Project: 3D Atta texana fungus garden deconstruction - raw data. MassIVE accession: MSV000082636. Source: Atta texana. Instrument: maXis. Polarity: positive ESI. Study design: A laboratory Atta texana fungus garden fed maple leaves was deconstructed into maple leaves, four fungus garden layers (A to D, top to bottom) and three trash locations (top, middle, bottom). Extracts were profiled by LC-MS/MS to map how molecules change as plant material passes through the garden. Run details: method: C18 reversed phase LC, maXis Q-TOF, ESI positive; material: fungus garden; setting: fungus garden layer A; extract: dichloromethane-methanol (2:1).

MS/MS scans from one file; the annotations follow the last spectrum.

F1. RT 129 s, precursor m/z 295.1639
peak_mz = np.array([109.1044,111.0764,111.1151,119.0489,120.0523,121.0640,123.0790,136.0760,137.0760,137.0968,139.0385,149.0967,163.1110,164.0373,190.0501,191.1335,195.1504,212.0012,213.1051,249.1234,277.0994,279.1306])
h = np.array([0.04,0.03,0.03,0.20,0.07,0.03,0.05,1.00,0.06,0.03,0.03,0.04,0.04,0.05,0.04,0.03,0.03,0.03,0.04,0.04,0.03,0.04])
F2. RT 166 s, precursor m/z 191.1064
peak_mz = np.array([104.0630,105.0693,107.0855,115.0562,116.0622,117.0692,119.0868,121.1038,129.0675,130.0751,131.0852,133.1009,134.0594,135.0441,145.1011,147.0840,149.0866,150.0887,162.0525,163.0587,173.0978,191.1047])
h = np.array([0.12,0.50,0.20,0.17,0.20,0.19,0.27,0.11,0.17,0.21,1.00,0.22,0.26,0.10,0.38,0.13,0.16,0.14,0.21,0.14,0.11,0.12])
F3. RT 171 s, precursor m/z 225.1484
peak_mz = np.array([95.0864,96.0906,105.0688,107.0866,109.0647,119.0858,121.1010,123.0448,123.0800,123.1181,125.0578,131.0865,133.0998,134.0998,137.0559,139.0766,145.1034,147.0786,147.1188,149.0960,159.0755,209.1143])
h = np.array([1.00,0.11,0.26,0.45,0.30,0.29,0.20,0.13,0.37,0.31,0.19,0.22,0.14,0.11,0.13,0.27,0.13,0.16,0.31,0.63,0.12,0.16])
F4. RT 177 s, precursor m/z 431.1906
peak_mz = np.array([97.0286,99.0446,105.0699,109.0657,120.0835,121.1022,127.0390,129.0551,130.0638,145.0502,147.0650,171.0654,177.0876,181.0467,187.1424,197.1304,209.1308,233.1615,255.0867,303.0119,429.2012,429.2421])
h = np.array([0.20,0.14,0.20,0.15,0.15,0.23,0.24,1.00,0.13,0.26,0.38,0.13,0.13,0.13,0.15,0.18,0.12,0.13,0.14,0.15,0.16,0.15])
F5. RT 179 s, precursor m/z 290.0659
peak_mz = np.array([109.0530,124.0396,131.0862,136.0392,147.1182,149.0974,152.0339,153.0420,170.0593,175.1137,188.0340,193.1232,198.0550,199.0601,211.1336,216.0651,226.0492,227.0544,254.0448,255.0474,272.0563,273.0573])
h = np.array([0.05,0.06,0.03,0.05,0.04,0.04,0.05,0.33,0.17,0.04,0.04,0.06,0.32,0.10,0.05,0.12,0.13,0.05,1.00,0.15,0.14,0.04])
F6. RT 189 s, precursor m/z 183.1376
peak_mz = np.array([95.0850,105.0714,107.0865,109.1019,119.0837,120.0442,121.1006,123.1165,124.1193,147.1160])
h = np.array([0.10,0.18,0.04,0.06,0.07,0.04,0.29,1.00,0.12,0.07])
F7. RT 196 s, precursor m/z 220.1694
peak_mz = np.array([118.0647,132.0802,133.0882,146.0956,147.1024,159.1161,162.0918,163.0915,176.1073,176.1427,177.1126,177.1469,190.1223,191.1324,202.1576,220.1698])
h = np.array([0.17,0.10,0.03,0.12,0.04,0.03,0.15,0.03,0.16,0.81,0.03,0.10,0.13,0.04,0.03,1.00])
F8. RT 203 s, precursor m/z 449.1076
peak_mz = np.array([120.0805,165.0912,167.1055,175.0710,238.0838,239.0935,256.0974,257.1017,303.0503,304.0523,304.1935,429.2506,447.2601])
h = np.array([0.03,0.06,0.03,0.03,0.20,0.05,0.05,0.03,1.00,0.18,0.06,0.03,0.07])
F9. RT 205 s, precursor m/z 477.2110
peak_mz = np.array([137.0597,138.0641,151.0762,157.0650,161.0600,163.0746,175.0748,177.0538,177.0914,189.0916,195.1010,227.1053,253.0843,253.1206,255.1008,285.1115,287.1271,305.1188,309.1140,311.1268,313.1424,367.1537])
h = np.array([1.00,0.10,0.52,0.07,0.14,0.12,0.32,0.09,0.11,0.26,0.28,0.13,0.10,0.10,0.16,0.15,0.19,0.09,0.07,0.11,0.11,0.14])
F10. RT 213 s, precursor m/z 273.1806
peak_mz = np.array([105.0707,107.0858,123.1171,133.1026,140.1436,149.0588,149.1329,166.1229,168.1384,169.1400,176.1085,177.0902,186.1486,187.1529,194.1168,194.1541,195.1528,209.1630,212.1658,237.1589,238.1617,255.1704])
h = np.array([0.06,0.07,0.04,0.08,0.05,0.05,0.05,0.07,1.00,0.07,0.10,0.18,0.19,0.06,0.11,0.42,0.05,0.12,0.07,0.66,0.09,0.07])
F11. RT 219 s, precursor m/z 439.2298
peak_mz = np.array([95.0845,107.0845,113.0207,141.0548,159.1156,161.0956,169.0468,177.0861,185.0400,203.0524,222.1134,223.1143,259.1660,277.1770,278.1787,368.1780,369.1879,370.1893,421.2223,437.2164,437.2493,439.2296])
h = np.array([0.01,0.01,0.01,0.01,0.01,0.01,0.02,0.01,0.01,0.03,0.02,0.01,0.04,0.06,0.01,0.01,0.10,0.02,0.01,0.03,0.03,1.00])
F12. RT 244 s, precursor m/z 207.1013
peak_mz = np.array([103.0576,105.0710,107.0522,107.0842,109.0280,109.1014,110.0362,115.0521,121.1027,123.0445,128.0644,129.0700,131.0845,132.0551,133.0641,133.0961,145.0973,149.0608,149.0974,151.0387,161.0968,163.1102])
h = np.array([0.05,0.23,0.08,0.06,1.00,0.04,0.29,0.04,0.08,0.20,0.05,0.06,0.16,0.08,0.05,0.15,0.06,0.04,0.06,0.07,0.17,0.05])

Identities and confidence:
F1 (295.1639): C15H23N2O4+; most likely C15H22N2O4 as [M+H]+. No structure assigned. Class: Carboxylic acids and derivatives.
Annotated peaks: m/z 119.0489 C8H7O+ (C7H16N2O3 lost) | m/z 136.0760 C8H10NO+ (C7H13NO3 lost) | m/z 249.1234 C13H17N2O3+ (C2H6O lost)
F2 (191.1064): Composition C12H15O2+; not identified further.
Candidates for C12H14O2 [M+H]+, with the chance of each: Ligustilide, CCCC=C1OC(=O)C2=C1CCC=C2, p=46% | 4,8a-dimethyl-7,8-dihydro-1H-naphthalene-2,6-dione, CC1=CC(=O)CC2(C)CCC(=O)C=C12, p=5% | none of these, p=49%
Annotated peaks: m/z 104.0630 C8H8+• | m/z 105.0693 C8H9+ (C4H6O2 lost) | m/z 107.0855 C8H11+ (C4H4O2 lost) | m/z 116.0622 C9H8+• | m/z 117.0692 C9H9+ (C3H6O2 lost) | m/z 131.0852 C10H11+ (C2H4O2 lost) | m/z 135.0441 C8H7O2+ (C4H8 lost) | m/z 145.1011 C11H13+ (CH2O2 lost) | m/z 191.1047 precursor
F3 (225.1484): Composition C13H21O3+; not identified further. This ion alone may not settle the call.
Annotated peaks: m/z 95.0864 C7H11+ (C6H10O3 lost) | m/z 105.0688 C8H9+ (C5H12O3 lost) | m/z 109.0647 C7H9O+ (C6H12O2 lost) | m/z 119.0858 C9H11+ (C4H10O3 lost) | m/z 121.1010 C9H13+ (C4H8O3 lost) | m/z 123.0448 C7H7O2+ (C6H14O lost) | m/z 123.0800 C8H11O+ (C5H10O2 lost) | m/z 149.0960 C10H13O+ (C3H8O2 lost)
F4 (431.1906): Composition C20H31O10+; not identified further.
Annotated peaks: m/z 97.0286 C5H5O2+ | m/z 99.0446 C5H7O2+ | m/z 105.0699 C8H9+ | m/z 109.0657 C7H9O+ | m/z 127.0390 C6H7O3+ | m/z 129.0551 C6H9O3+ | m/z 145.0502 C6H9O4+ | m/z 147.0650 C6H11O4+ | m/z 171.0654 C8H11O4+ | m/z 255.0867 C12H15O6+ (C8H16O4 lost)
F5 (290.0659): C14H12NO6+; most likely C14H11NO6 as [M+H]+. No structure assigned.
Candidates for C14H11NO6 [M+H]+, with the chance of each: 5-(3-carboxy-4-hydroxyanilino)-2-hydroxybenzoic acid, O=C(O)c1cc(Nc2ccc(O)c(C(=O)O)c2)ccc1O, p=18% | none of these, p=82%
Annotated peaks: m/z 124.0396 C6H6NO2+ (C8H6O4 lost) | m/z 136.0392 C7H6NO2+ (C7H6O4 lost) | m/z 152.0339 C7H6NO3+ (C7H6O3 lost) | m/z 153.0420 C7H7NO3+• | m/z 170.0593 C11H8NO+ (C3H4O5 lost) | m/z 188.0340 C10H6NO3+ (C4H6O3 lost) | m/z 198.0550 C12H8NO2+ (C2H4O4 lost) | m/z 216.0651 C12H10NO3+ (C2H2O3 lost) | m/z 226.0492 C13H8NO3+ (CH2O2 + H2O lost) | m/z 254.0448 C14H8NO4+ (2 H2O lost) | m/z 272.0563 C14H10NO5+ (H2O lost)
F6 (183.1376): C11H19O2+; most likely C11H18O2 as [M+H]+. No structure assigned.
Annotated peaks: m/z 95.0850 C7H11+ (C4H8O2 lost) | m/z 109.1019 C8H13+ (C3H6O2 lost) | m/z 121.1006 C9H13+ (C2H6O2 lost) | m/z 123.1165 C9H15+ (C2H4O2 lost) | m/z 147.1160 C11H15+ (2 H2O lost)
F7 (220.1694): C14H22NO+; most likely C14H21NO as [M+H]+. No structure assigned.
Candidates for C14H21NO [M+H]+, with the chance of each: 4-(4-butylphenyl)morpholine, CCCCc1ccc(N2CCOCC2)cc1, p=14% | 4-[4-(2-methylpropyl)phenyl]morpholine, CC(C)Cc1ccc(N2CCOCC2)cc1, p=5% | 4-[3-(2-methylpropyl)phenyl]morpholine, CC(C)Cc1cccc(N2CCOCC2)c1, p=4% | none of these, p=77%
Annotated peaks: m/z 118.0647 C8H8N+ (C6H14O lost) | m/z 132.0802 C9H10N+ (C5H12O lost) | m/z 146.0956 C10H12N+ (C4H10O lost) | m/z 162.0918 C10H12NO+ (C4H10 lost) | m/z 176.1073 C11H14NO+ (C3H8 lost) | m/z 176.1427 C12H18N+ (C2H4O lost) | m/z 190.1223 C12H16NO+ (C2H6 lost) | m/z 220.1698 precursor
F8 (449.1076): Composition C21H21O11+; not identified further.
Annotated peaks: m/z 165.0912 C10H13O2+ | m/z 238.0838 C12H14O5+• | m/z 303.0503 C15H11O7+ (C6H10O4 lost)
F9 (477.2110): C25H33O9+; most likely C25H32O9 as [M+H]+. No structure assigned.
Annotated peaks: m/z 137.0597 C8H9O2+ | m/z 157.0650 C11H9O+ | m/z 161.0600 C10H9O2+ | m/z 163.0746 C10H11O2+ | m/z 175.0748 C11H11O2+ | m/z 177.0538 C10H9O3+ | m/z 177.0914 C11H13O2+ | m/z 189.0916 C12H13O2+ | m/z 195.1010 C11H15O3+ | m/z 227.1053 C15H15O2+ | m/z 255.1008 C16H15O3+ | m/z 285.1115 C17H17O4+ (C8H16O5 lost) | m/z 287.1271 C17H19O4+ (C8H14O5 lost) | m/z 311.1268 C19H19O4+ (C6H14O5 lost) | m/z 313.1424 C19H21O4+ (C6H12O5 lost) | m/z 367.1537 C22H23O5+ (C3H10O4 lost)
F10 (273.1806): Ion formula probably C13H25N2O4+.
Annotated peaks: m/z 105.0707 C8H9+ (C5H16N2O4 lost) | m/z 107.0858 C8H11+ (C5H14N2O4 lost) | m/z 123.1171 C9H15+ (C4H10N2O4 lost) | m/z 140.1436 C9H18N+ (C4H7NO4 lost) | m/z 149.0588 C9H9O2+ (C4H16N2O2 lost) | m/z 149.1329 C11H17+ (C2H8N2O4 lost) | m/z 166.1229 C10H16NO+ (C3H9NO3 lost) | m/z 168.1384 C10H18NO+ (C3H7NO3 lost) | m/z 177.0902 C11H13O2+ (C2H12N2O2 lost) | m/z 186.1486 C10H20NO2+ (C3H5NO2 lost) | m/z 194.1168 C11H16NO2+ (C2H9NO2 lost) | m/z 194.1541 C12H20NO+ (CH5NO3 lost) | m/z 237.1589 C13H21N2O2+ (2 H2O lost) | m/z 255.1704 C13H23N2O3+ (H2O lost)
F11 (439.2298): Composition C21H36NaO8+; not identified further.
Annotated peaks: m/z 95.0845 C7H11+ | m/z 107.0845 C8H11+ | m/z 113.0207 C3H6NaO3+ | m/z 141.0548 C7H9O3+ | m/z 161.0956 C11H13O+ | m/z 169.0468 C6H10NaO4+ | m/z 203.0524 C6H12NaO6+ | m/z 259.1660 C15H24NaO2+ (C6H12O6 lost) | m/z 277.1770 C15H26NaO3+ (C6H10O5 lost) | m/z 369.1879 C17H30NaO7+ (C4H6O lost) | m/z 439.2296 precursor
F12 (207.1013): Composition C12H15O3+; not identified further.
Annotated peaks: m/z 109.0280 C6H5O2+ (C6H10O lost) | m/z 109.1014 C8H13+ (C4H2O3 lost) | m/z 110.0362 C6H6O2+• | m/z 123.0445 C7H7O2+ (C5H8O lost) | m/z 129.0700 C10H9+ (C2H6O3 lost) | m/z 131.0845 C10H11+ (C2H4O3 lost) | m/z 133.0641 C9H9O+ (C3H6O2 lost) | m/z 151.0387 C8H7O3+ (C4H8 lost) | m/z 161.0968 C11H13O+ (CH2O2 lost)
